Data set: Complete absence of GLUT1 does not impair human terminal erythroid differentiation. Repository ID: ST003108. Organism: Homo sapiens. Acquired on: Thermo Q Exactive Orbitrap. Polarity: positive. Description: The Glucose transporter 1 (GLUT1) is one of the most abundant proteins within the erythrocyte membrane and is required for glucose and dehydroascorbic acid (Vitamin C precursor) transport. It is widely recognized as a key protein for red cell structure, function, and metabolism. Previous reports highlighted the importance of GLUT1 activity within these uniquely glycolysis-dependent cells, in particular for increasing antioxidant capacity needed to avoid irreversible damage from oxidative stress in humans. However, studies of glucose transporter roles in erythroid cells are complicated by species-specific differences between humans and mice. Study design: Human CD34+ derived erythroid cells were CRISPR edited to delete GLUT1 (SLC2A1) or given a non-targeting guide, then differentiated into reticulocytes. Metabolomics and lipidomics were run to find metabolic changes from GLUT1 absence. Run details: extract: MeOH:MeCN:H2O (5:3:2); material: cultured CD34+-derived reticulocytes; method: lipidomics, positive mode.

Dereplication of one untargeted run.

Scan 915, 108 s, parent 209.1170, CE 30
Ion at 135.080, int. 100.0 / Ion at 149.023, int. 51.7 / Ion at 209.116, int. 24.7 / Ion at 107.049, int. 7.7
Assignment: The ion is C12H17O3+. Possibly formed in the source.
Fragment ions: 209.116 = precursor | 135.080 = C9H11O+ loss of C3H6O2 | 107.049 = C7H7O+ loss of C5H10O2

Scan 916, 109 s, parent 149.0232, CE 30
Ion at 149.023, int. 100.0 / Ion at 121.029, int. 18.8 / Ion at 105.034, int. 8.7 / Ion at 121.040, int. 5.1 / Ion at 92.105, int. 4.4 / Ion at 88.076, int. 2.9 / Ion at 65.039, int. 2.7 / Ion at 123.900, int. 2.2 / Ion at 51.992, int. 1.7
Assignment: The ion is C8H5O3+.
Fragment ions: 149.023 = precursor | 121.029 = C7H5O2+ loss of CO | 105.034 = C7H5O+ loss of CO2 | 65.039 = C5H5+ loss of C3O3

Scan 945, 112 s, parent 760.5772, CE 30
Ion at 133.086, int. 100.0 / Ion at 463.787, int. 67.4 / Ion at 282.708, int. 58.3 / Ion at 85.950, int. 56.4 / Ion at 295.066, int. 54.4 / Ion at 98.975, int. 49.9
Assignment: No confident match or formula.

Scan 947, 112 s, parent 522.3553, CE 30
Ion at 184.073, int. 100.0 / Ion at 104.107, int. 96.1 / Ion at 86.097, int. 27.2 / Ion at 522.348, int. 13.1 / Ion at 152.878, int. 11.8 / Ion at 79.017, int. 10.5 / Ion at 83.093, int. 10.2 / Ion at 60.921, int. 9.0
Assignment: Level 3: LPC 18:1 | C26H52NO7P | [M+H]+. Double-bond position and branching are not determined.
Fragment ions: 184.073 = C5H15NO4P+ | 104.107 = C5H14NO+ | 86.097 = C5H12N+ | 79.017 = C5H3O+

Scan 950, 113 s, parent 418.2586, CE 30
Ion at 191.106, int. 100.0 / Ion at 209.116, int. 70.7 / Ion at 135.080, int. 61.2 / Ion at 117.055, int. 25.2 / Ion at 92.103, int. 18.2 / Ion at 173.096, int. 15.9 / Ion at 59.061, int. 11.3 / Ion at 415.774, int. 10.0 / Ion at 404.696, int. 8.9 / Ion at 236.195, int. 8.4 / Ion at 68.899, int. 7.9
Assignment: The ion is C24H36NO5+. This ion alone may not settle the call.
Fragment ions: 191.106 = C12H15O2+ | 173.096 = C12H13O+ | 135.080 = C9H11O+ | 117.055 = C5H9O3+

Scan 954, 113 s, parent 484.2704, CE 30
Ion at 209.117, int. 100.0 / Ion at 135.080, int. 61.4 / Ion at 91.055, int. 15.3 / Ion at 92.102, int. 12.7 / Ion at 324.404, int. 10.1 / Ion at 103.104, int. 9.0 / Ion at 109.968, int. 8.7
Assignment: C28H38NO6+; most likely C28H34O6 as [M+NH4]+. No structure assigned. Likely class: Benzene and substituted derivatives.
Fragment ions: 209.117 = C12H17O3+ | 135.080 = C9H11O+ | 91.055 = C7H7+
Chance of each structure for C28H34O6 [M+NH4]+: CC(C)(c1ccc(OCC(O)CO)cc1)c1ccc(OCC(O)COCc2ccccc2)cc1 (in silico) (22%) | none of these (78%)

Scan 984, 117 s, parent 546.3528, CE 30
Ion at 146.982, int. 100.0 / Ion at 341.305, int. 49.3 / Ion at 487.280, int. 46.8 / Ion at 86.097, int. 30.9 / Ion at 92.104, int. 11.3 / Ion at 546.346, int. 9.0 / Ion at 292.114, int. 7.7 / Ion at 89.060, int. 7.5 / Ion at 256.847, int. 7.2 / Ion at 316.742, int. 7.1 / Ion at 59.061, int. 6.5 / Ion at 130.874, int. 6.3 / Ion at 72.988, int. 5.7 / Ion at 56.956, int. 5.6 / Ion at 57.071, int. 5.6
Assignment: C26H54NNaO7P+; most likely C26H54NO7P as [M+Na]+. No structure assigned.
Fragment ions: 487.280 = C23H45NaO7P+ loss of C3H9N | 341.305 = C21H41O3+ | 146.982 = C2H5NaO4P+ | 86.097 = C5H12N+ | 57.071 = C4H9+

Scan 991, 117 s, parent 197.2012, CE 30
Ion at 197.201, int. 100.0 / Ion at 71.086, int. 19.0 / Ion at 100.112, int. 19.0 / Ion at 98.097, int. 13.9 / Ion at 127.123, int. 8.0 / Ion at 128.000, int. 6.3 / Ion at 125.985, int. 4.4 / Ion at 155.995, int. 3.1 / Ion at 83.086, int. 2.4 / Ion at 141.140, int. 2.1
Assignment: The ion is C12H25N2+.
Fragment ions: 197.201 = precursor | 141.140 = C8H17N2+ loss of C4H8 | 127.123 = C7H15N2+ loss of C5H10 | 100.112 = C6H14N+ loss of C6H11N | 98.097 = C6H12N+ loss of C6H13N | 83.086 = C6H11+ loss of C6H14N2 | 71.086 = C5H11+ loss of C7H14N2

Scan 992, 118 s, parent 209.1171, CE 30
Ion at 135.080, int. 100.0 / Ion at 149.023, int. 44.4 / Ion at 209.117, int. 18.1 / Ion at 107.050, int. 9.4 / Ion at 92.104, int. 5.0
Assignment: The ion is C12H17O3+. Possibly formed in the source.
Fragment ions: 209.117 = precursor | 135.080 = C9H11O+ loss of C3H6O2 | 107.050 = C7H7O+ loss of C5H10O2

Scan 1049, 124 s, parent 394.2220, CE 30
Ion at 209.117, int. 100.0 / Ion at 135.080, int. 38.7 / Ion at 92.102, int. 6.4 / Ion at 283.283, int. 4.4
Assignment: Best structure, with high confidence: Bisphenol A bis(2,3-dihydroxypropyl) ether, CC(C)(c1ccc(OCC(O)CO)cc1)c1ccc(OCC(O)CO)cc1 (C21H28O6, [M+NH4]+). Likely class: Benzene and substituted derivatives.
Fragment ions: 209.117 = C12H17O3+ from *C(C)(C)c1ccc(OCC(O)CO)cc1 | 135.080 = C9H11O+
Chance of each structure for C21H28O6 [M+NH4]+: Bisphenol A bis(2,3-dihydroxypropyl) ether, CC(C)(c1ccc(OCC(O)CO)cc1)c1ccc(OCC(O)CO)cc1 (93%) | none of these (7%)

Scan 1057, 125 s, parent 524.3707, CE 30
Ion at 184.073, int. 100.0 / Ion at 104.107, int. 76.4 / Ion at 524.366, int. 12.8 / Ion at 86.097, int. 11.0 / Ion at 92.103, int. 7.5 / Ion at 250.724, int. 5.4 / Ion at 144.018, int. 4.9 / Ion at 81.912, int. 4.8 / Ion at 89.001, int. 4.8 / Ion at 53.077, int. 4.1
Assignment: Lipid: LPC 18:0 (C26H54NO7P, [M+H]+). Branching and the place of the chain on the backbone are not determined.
Fragment ions: 184.073 = C5H15NO4P+ | 104.107 = C5H14NO+ | 86.097 = C5H12N+

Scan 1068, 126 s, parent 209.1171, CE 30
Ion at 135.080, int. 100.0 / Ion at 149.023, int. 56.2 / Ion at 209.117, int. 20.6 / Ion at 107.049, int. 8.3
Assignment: The ion is C12H17O3+. Possibly formed in the source.
Fragment ions: 209.117 = precursor | 135.080 = C9H11O+ loss of C3H6O2 | 107.049 = C7H7O+ loss of C5H10O2
